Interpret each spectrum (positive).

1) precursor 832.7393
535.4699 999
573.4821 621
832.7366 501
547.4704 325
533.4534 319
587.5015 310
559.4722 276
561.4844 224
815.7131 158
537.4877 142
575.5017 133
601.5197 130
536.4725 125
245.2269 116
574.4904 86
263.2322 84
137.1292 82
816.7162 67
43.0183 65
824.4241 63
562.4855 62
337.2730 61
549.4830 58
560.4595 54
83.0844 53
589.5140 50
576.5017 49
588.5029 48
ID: Lipid: TG 49:3 (C52H94O6, [M+NH4]+). Sum composition; the individual chains are not resolved. Retention time: 89.6 min.
Peak formulas, by exact mass: 832.7366 = C52H98NO6+ precursor; 815.7131 = C52H95O6+ (loss of NH3); 601.5197 = C39H69O4+; 587.5015 = C38H67O4+; 575.5017 = C37H67O4+; 561.4844 = C36H65O4+; 559.4722 = C36H63O4+; 547.4704 = C35H63O4+; 537.4877 = C34H65O4+; 535.4699 = C34H63O4+; 533.4534 = C34H61O4+; 337.2730 = C21H37O3+; 245.2269 = C18H29+; 83.0844 = C6H11+; 43.0183 = C2H3O+

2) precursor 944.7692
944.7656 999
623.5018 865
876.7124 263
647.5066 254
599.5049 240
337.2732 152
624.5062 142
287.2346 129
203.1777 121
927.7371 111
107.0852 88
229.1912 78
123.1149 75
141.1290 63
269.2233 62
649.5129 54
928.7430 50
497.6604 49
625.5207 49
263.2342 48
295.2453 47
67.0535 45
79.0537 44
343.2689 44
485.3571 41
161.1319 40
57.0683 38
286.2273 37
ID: The ion is C61H102NO6+. Likely class: Glycerolipids. Retention time: 90.8 min.
Peak formulas, by exact mass: 944.7656 = C61H102NO6+ precursor; 927.7371 = C61H99O6+ (loss of NH3); 623.5018 = C41H67O4+; 337.2732 = C21H37O3+; 161.1319 = C12H17+; 107.0852 = C8H11+; 79.0537 = C6H7+; 67.0535 = C5H7+

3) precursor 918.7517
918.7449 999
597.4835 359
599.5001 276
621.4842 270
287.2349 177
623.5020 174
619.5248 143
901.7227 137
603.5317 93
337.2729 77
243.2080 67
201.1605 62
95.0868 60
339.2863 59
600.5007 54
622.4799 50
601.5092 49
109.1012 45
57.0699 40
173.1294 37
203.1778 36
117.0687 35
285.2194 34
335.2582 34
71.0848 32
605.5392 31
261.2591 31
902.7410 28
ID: Lipid: TG 56:9 (C59H96O6, [M+NH4]+). Retention time: 86.3 min.
Peak formulas, by exact mass: 918.7449 = C59H100NO6+ precursor; 901.7227 = C59H97O6+ (loss of NH3); 623.5020 = C41H67O4+; 622.4799 = C40H64NO4+; 621.4842 = C41H65O4+; 603.5317 = C39H71O4+; 599.5001 = C39H67O4+; 337.2729 = C21H37O3+; 335.2582 = C21H35O3+; 287.2349 = C20H31O+; 285.2194 = C20H29O+; 117.0687 = C9H9+; 109.1012 = C8H13+; 71.0848 = C5H11+; 57.0699 = C4H9+

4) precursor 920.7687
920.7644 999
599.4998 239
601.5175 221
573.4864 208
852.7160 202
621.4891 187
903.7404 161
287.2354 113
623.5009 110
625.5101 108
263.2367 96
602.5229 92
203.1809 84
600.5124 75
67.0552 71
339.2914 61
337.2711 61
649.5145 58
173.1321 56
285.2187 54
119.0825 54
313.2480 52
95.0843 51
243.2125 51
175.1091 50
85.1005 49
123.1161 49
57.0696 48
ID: The ion is C59H102NO6+. Likely class: Glycerolipids. Retention time: 93.9 min.
Peak formulas, by exact mass: 920.7644 = C59H102NO6+ precursor; 903.7404 = C59H99O6+ (loss of NH3); 852.7160 = C55H96O6+•; 649.5145 = C43H69O4+; 623.5009 = C41H67O4+; 621.4891 = C41H65O4+; 601.5175 = C39H69O4+; 600.5124 = C42H66NO+; 599.4998 = C39H67O4+; 573.4864 = C37H65O4+; 339.2914 = C24H37N+•; 287.2354 = C20H31O+; 263.2367 = C18H31O+; 173.1321 = C13H17+; 123.1161 = C9H15+; 85.1005 = C6H13+; 57.0696 = C4H9+

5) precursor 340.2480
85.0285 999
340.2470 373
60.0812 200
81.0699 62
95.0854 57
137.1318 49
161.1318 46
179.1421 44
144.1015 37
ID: CAR 12:2, C19H33NO4, [M+H]+; acylcarnitine by its class-specific fragments. The chain is known only by its carbons and double bonds. Retention time: 33.5 min.
Peak formulas, by exact mass: 340.2470 = C19H34NO4+ precursor; 179.1421 = C12H19O+; 161.1318 = C12H17+; 137.1318 = C10H17+; 95.0854 = C7H11+; 85.0285 = C4H5O2+; 81.0699 = C6H9+; 60.0812 = C3H10N+

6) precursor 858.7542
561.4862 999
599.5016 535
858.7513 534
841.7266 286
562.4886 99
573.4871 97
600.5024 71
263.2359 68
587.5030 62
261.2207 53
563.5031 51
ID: [M+NH4]+ of TG 51:4, C54H96O6 (rule-based lipid annotation). Retention time: 92.5 min.
Peak formulas, by exact mass: 858.7513 = C54H100NO6+ precursor; 841.7266 = C54H97O6+ (loss of NH3); 599.5016 = C39H67O4+; 587.5030 = C38H67O4+; 573.4871 = C37H65O4+; 563.5031 = C36H67O4+; 561.4862 = C36H65O4+; 263.2359 = C18H31O+; 261.2207 = C18H29O+

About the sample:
Sample origin: Homo sapiens
Instrument: 6545 Q-TOF LC/MS
Project: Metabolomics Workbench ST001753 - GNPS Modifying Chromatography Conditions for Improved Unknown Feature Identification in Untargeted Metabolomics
Tags: GNPS
